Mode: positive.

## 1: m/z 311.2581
53.9899	20;
55.0547	189 C4H7+;
57.0704	66 C4H9+;
61.0288	36;
67.0546	563 C5H7+;
69.0338	48 C4H5O+;
69.0702	254 C5H9+;
71.0493	30;
79.0543	150 C6H7+;
81.0701	894 C6H9+;
83.0857	207 C6H11+;
93.0699	140 C7H9+;
95.0855	1000 C7H11+;
97.1012	144 C7H13+;
100.1053	21;
107.0855	115 C8H11+;
109.1011	344 C8H13+;
111.1164	36;
116.9858	29;
121.1011	255 C9H13+;
123.1165	143 C9H15+;
134.9961	42;
135.1169	179 C10H15+;
137.1323	61 C10H17+;
149.1323	86 C11H17+;
151.1480	45 C11H19+;
233.2269	30;
251.2371	34
Annotation: The ion is C19H35O3+. Class: Fatty Acyls. (p = 1.00). RT = 807 s

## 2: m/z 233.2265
55.0547	57 C4H7+;
60.9154	28;
67.0545	342 C5H7+;
69.0702	117 C5H9+;
71.0494	35;
79.0544	216 C6H7+;
81.0700	557 C6H9+;
83.0856	104 C6H11+;
93.0698	288 C7H9+;
95.0855	579 C7H11+;
97.1011	56 C7H13+;
101.0749	29;
107.0854	222 C8H11+;
109.1011	232 C8H13+;
114.0348	22;
121.1011	897 C9H13+;
123.1165	101 C9H15+;
135.1167	563 C10H15+ (loss of C7H14);
137.1325	115 C10H17+ (loss of C7H12);
149.1323	216 C11H17+ (loss of C6H12);
151.1483	75 C11H19+ (loss of C6H10);
163.1482	55 C12H19+ (loss of C5H10);
167.0715	29;
177.1636	51 C13H21+ (loss of C4H8);
233.2263	1000 precursor
Annotation: The ion is C17H29+. (p = 1.00). RT = 808 s

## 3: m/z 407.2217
59.0269	26;
91.0540	155 C7H7+;
130.1323	27;
137.8358	27;
167.8503	26;
189.0548	36;
239.1063	44 C16H15O2+;
267.1013	1000 C17H15O3+;
285.1110	37;
307.1332	54 C20H19O3+;
384.3752	31;
389.2102	93 C26H29O3+ (loss of H2O);
407.2216	106 precursor
Annotation: The ion is C26H31O4+. Class: Stilbenes. (p = 1.00). RT = 812 s

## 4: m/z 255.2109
67.0544	31 C5H7+;
69.0701	23 C5H9+;
81.0701	45 C6H9+;
93.0696	33 C7H9+;
95.0854	51 C7H11+;
105.0698	50 C8H9+;
107.0854	40 C8H11+;
109.1012	53 C8H13+;
119.0853	54 C9H11+;
121.1012	36 C9H13+;
123.1169	28 C9H15+;
131.0855	80 C10H11+;
133.1008	46 C10H13+;
135.1165	40 C10H15+;
143.0852	51 C11H11+;
145.1013	117 C11H13+;
147.1162	71 C11H15+;
157.1008	77 C12H13+ (loss of C7H14);
159.1168	67 C12H15+ (loss of C7H12);
161.1322	61 C12H17+ (loss of C7H10);
171.1168	116 C13H15+ (loss of C6H12);
173.1320	54 C13H17+ (loss of C6H10);
185.1324	117 C14H17+ (loss of C5H10);
199.1479	172 C15H19+ (loss of C4H8);
212.1566	22 C16H20+•;
213.1637	91 C16H21+ (loss of C3H6);
227.1792	32 C17H23+ (loss of C2H4);
255.2107	1000 precursor
Annotation: The ion is C19H27+. (p = 1.00). RT = 819 s

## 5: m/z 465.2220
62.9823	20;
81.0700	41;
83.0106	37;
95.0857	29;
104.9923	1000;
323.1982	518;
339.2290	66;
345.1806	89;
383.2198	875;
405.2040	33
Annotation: No confident match or formula. RT = 822 s

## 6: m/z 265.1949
69.0701	47 C5H9+;
90.0376	48;
95.0855	49 C7H11+;
105.0696	65 C8H9+;
107.0853	54 C8H11+;
132.0115	39;
155.1943	38;
159.1165	46 C12H15+;
167.0852	64 C13H11+ (loss of C7H14);
169.1011	76 C13H13+ (loss of C7H12);
181.1009	89 C14H13+ (loss of C6H12);
183.1161	65 C14H15+ (loss of C6H10);
195.1166	207 C15H15+ (loss of C5H10);
197.1325	48 C15H17+ (loss of C5H8);
207.2320	45;
209.1318	165 C16H17+ (loss of C4H8);
223.1481	157 C17H19+ (loss of C3H6);
237.1649	59;
265.1952	1000 precursor
Annotation: The ion is C20H25+. (p = 0.99). RT = 823 s

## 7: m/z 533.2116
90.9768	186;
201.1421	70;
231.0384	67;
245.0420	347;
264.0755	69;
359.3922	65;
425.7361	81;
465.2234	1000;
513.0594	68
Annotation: Unknown. RT = 829 s

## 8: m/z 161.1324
55.0548	36 C4H7+;
69.0702	46 C5H9+ (loss of C7H8);
81.0700	11;
91.0542	20;
93.0698	10;
105.0699	202 C8H9+ (loss of C4H8);
119.0855	814 C9H11+ (loss of C3H6);
131.0853	10;
133.1011	171 C10H13+ (loss of C2H4);
146.1092	15;
159.1170	25;
161.1325	1000 precursor
Annotation: The ion is C12H17+. (p = 1.00). RT = 831 s

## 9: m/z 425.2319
55.0547	16 C4H7+;
67.0546	38 C5H7+;
69.0701	14 C5H9+;
79.0544	10 C6H7+;
81.0700	76 C6H9+;
83.0856	20;
91.0540	12 C7H7+;
93.0699	33 C7H9+;
95.0855	516 C7H11+;
97.1012	14;
105.0698	99 C8H9+;
107.0855	125 C8H11+;
109.1012	338 C8H13+;
119.0855	187 C9H11+;
121.1011	131 C9H13+;
123.1167	39 C9H15+;
133.1011	313 C10H13+;
135.1166	24;
147.1168	162 C11H15+;
161.1324	100 C12H17+;
163.0394	18 C9H7O3+;
163.1482	31 C12H19+;
175.1480	106 C13H19+;
190.0259	20;
203.1794	269 C15H23+;
208.0367	27;
221.0442	18;
223.0601	1000 C11H11O5+ (*Oc1c(OC)cc2ccc(=O)oc2c1OC)
Annotation: C26H34O6, [M+H-H2O]+, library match (level 2). SMILES COc1cc2ccc(=O)oc2c(OC)c1OCC1C(C)=CCC2C(C)(C)C(O)CCC12C. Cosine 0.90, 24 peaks. RT = 832 s

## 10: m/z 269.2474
55.0547	408 C4H7+;
57.0704	487 C4H9+;
67.0546	545 C5H7+;
69.0338	180 C4H5O+;
69.0702	668 C5H9+;
71.0494	92 C4H7O+;
71.0858	342 C5H11+;
79.0544	337 C6H7+;
81.0700	899 C6H9+;
83.0493	129 C5H7O+;
83.0857	511 C6H11+;
85.1013	134 C6H13+;
87.0441	1000 C4H7O2+;
93.0699	543 C7H9+;
95.0855	993 C7H11+;
97.0647	273 C6H9O+;
97.1012	433 C7H13+;
101.0597	165 C5H9O2+;
107.0855	421 C8H11+;
109.1012	485 C8H13+;
111.1166	176 C8H15+;
121.1011	696 C9H13+;
123.1166	185 C9H15+;
135.1168	583 C10H15+;
149.1324	229;
233.2267	160 C17H29+ (loss of 2 H2O);
251.2373	281 C17H31O+ (loss of H2O);
269.2474	855 precursor
Annotation: The ion is C17H33O2+. (p = 1.00). RT = 834 s

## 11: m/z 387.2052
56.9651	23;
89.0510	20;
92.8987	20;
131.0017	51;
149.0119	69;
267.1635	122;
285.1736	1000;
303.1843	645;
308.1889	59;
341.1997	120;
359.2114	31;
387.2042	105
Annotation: Not annotated. RT = 834 s

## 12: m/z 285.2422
55.0547	70 C4H7+;
57.0340	202 C3H5O+;
57.0704	470 C4H9+;
67.0546	78 C5H7+;
69.0702	166 C5H9+;
71.0494	44;
71.0858	403 C5H11+;
81.0337	119;
81.0701	268 C6H9+;
83.0857	135 C6H11+;
85.1012	215 C6H13+;
89.0596	28;
95.0855	256 C7H11+;
97.1012	171 C7H13+;
98.9753	47;
103.0754	33 C5H11O2+;
109.0285	30;
109.1012	129 C8H13+;
111.1168	117 C8H15+;
116.9860	55;
123.1168	86 C9H15+;
127.0391	43;
134.9964	44;
137.1325	61 C10H17+;
225.1167	14;
229.2162	105 C14H29O2+ (loss of C3H4O);
243.1279	20;
285.2424	1000 precursor
Annotation: C17H34O4, seen as [M+H-H2O]+: MG 14:0. The spectrum gives chain length, not branching or attachment site. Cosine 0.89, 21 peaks. RT = 835 s

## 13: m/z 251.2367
55.0547	178 C4H7+;
57.0704	268 C4H9+;
67.0546	601 C5H7+;
69.0702	433 C5H9+;
71.0494	293 C4H7O+;
71.0858	192 C5H11+;
79.0544	333 C6H7+;
81.0700	958 C6H9+;
83.0856	331 C6H11+;
85.0648	101 C5H9O+;
85.1013	85 C6H13+;
93.0699	521 C7H9+;
95.0855	1000 C7H11+;
97.0648	228 C6H9O+;
97.1011	272 C7H13+;
107.0855	383 C8H11+;
109.1011	453 C8H13+;
111.0807	120 C7H11O+;
111.1167	98 C8H15+;
121.1011	916 C9H13+;
123.1167	218 C9H15+;
135.1167	632 C10H15+;
137.1326	183 C10H17+;
149.1325	286 C11H17+;
151.1484	104 C11H19+;
163.1483	88 C12H19+ (loss of C5H12O);
233.2265	396 C17H29+ (loss of H2O);
251.2369	886 precursor
Annotation: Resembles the [M+H-H2O]+ spectrum of FA 18:1 (m/z 265.2526); the precursor differs by -CH2. Ion formula C17H31O+. May be an in-source fragment of scan 10. RT = 835 s

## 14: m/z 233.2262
55.0547	42 C4H7+;
57.0703	29;
67.0546	264 C5H7+;
69.0701	66 C5H9+;
71.0494	311;
79.0544	242 C6H7+;
81.0700	326 C6H9+;
83.0856	60 C6H11+;
91.0543	25;
93.0699	361 C7H9+;
95.0855	320 C7H11+;
97.0284	179;
97.1012	31;
107.0855	318 C8H11+;
109.1011	142 C8H13+;
121.1011	1000 C9H13+;
123.1166	53 C9H15+;
127.0387	37;
135.1167	596 C10H15+ (loss of C7H14);
137.1325	60 C10H17+ (loss of C7H12);
139.0753	151;
149.1325	173 C11H17+ (loss of C6H12);
151.1481	61 C11H19+ (loss of C6H10);
163.1479	53 C12H19+ (loss of C5H10);
167.0703	150;
177.1634	40;
191.1794	30;
233.2264	735 precursor
Annotation: The ion is C17H29+. (p = 1.00). RT = 836 s.
Ranked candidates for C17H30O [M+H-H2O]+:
heptadeca-7,9,12-trien-6-ol, CCCCC=CCC=CC=CC(O)CCCCC (0.11)
C=CCCCCCC(O)C=CC=CCCCCC (in silico) (0.04)
something else (0.85)

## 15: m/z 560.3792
60.0449	228 C2H6NO+;
67.9685	28;
69.0702	127 C5H9+;
81.0700	48 C6H9+;
83.0858	35;
88.0392	175 C3H6NO2+;
93.0697	64 C7H9+;
95.0856	43 C7H11+;
97.1012	163 C7H13+;
106.0499	1000 C3H8NO3+;
111.1168	117 C8H15+;
121.1014	51 C9H13+;
125.0959	108 C8H13O+;
135.1166	44 C10H15+;
139.1118	132 C9H15O+;
143.1062	68 C8H15O2+ (*C(=O)CC(O)CCC(C)C);
157.1224	49 C9H17O2+;
226.1433	135 C12H20NO3+;
230.1386	38 C11H20NO4+;
240.1588	87 C13H22NO3+;
244.1538	511 C12H22NO4+;
258.1703	185 C13H24NO4+ (*C(CCCCC(C)C)CC(=O)NC(CO)C(=O)O);
262.1646	67 C12H24NO5+;
283.2211	38
Annotation: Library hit: 3-hydroxy-2-[3-[3-(3-hydroxy-6-methylheptanoyl)oxy-6-methylheptanoyl]oxy-8-methylnonanoyl]amino]propanoic acid; C29H53NO9; [M+H]+; CC(C)CCCCC(CC(=O)NC(CO)C(=O)O)OC(=O)CC(CCC(C)C)OC(=O)CC(O)CCC(C)C. Class: Organic acids and derivatives > Carboxylic acids and derivatives. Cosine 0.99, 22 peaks. RT = 848 s

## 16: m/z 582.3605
110.0211	30 C3H5NNaO2+;
128.0317	148 C3H7NNaO3+;
165.0880	26 C8H14NaO2+;
183.0992	160 C8H16NaO3+;
193.1205	12 C10H18NaO2+;
262.1412	99 C13H21NNaO3+;
280.1520	439 C13H23NNaO4+;
317.2095	13 C18H30NaO3+;
325.1985	656 C16H30NaO5+;
335.2195	125 C18H32NaO4+;
339.2128	16;
360.2493	34;
404.2416	129 C21H35NNaO5+;
422.2511	780 C21H37NNaO6+;
495.3284	78 C26H48NaO7+ (loss of C3H5NO2);
564.3481	79;
582.3610	1000 precursor
Annotation: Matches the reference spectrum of 3-hydroxy-2-[3-[3-(3-hydroxy-6-methylheptanoyl)oxy-6-methylheptanoyl]oxy-8-methylnonanoyl]amino]propanoic acid. Formula C29H53NO9, ion [M+Na]+, structure CC(C)CCCCC(CC(=O)NC(CO)C(=O)O)OC(=O)CC(CCC(C)C)OC(=O)CC(O)CCC(C)C. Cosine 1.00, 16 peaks. RT = 852 s

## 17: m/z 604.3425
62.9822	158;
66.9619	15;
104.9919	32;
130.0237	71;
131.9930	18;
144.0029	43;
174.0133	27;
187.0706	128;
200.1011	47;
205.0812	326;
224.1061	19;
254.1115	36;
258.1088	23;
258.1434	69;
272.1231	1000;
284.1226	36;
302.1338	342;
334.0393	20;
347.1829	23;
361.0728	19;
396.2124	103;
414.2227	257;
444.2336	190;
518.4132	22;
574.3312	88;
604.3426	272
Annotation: Unassigned. RT = 854 s

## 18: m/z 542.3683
55.0547	68 C4H7+;
60.0448	187 C2H6NO+;
67.0546	22;
69.0702	145 C5H9+;
79.0545	20;
84.0445	32;
88.0394	77 C3H6NO2+;
91.8681	30;
93.0700	40;
95.0854	53 C7H11+;
96.0443	30;
97.0648	59 C6H9O+;
97.1012	244 C7H13+;
106.0499	439 C3H8NO3+;
107.0856	51 C8H11+;
125.0959	197 C8H13O+;
130.0496	42 C5H8NO3+;
135.1167	181 C10H15+;
143.1066	41 C8H15O2+;
153.1272	77 C10H17O+;
194.1538	86 C12H20NO+;
212.1642	238 C12H22NO2+;
226.1445	25;
230.1754	29;
240.1594	1000 C13H22NO3+;
258.1700	262 C13H24NO4+;
276.1818	42;
368.2191	25
Annotation: The ion is C29H52NO8+. Class: Carboxylic acids and derivatives. (p = 0.98). RT = 854 s

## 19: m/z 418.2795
60.0449	218 C2H6NO+;
63.9851	14;
69.0702	68 C5H9+;
77.0009	16;
83.0857	29 C6H11+;
84.0447	26 C4H6NO+;
88.0393	176 C3H6NO2+;
93.0702	19 C7H9+;
95.0856	33 C7H11+;
97.0650	31 C6H9O+;
97.1009	22 C7H13+;
106.0499	1000 C3H8NO3+;
107.0855	36 C8H11+;
109.1020	13 C8H13+;
130.0498	52 C5H8NO3+;
135.1164	123 C10H15+;
153.1275	45 C10H17O+;
212.1642	41 C12H22NO2+;
240.1593	58 C13H22NO3+;
258.1699	354 C13H24NO4+ (*C(CCCCC(C)C)CC(=O)NC(CO)C(=O)O);
260.3126	17;
276.1801	72 C13H26NO5+ (*OC(CCCCC(C)C)CC(=O)NC(CO)C(=O)O)
Annotation: Neutral formula C21H39NO7 ([M+H]+); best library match 3-hydroxy-2-[[3-(3-hydroxy-6-methylheptanoyl)oxy-8-methylnonanoyl]amino]propanoic acid, SMILES CC(C)CCCCC(CC(=O)NC(CO)C(=O)O)OC(=O)CC(O)CCC(C)C. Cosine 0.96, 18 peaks. RT = 855 s

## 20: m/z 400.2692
55.0545	37;
57.0707	34;
60.0448	367 C2H6NO+;
60.0814	42 C3H10N+;
69.0702	160 C5H9+;
84.0444	90 C4H6NO+;
88.0394	135 C3H6NO2+;
93.0700	49 C7H9+;
95.0855	69 C7H11+;
97.0649	71 C6H9O+;
97.1012	76 C7H13+;
106.0499	1000 C3H8NO3+;
107.0853	53 C8H11+;
130.0502	84 C5H8NO3+;
135.1168	147 C10H15+;
240.1595	152 C13H22NO3+;
258.1696	294 C13H24NO4+;
299.9708	49
Annotation: The ion is C21H38NO6+. (p = 0.99). RT = 856 s.
Ranked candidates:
CC(C)CCCCC(CC(=O)NC(CO)C(=O)O)OC(=O)CC(O)CCC(C)C as [M+H-H2O]+ (0.30)
CCC=CCCCC(=O)OC(CCCCCCC)CC(=O)NC(CO)C(=O)O as [M+H]+ (in silico) (0.04)
something else (0.66)

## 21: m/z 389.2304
161.1301	46;
247.1305	252 C13H20NaO3+;
261.1462	645 C14H22NaO3+;
267.1005	73;
389.2300	1000 precursor
Annotation: The ion is C21H34NaO5+. (p = 0.94). RT = 865 s

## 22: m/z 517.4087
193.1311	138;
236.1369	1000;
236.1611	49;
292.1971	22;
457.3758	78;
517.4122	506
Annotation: Not annotated. RT = 869 s

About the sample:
Instrument: Q Exactive
Preparation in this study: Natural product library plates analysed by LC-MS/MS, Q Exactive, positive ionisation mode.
Sample: method: Q Exactive, positive mode; material: natural product library plate
Study: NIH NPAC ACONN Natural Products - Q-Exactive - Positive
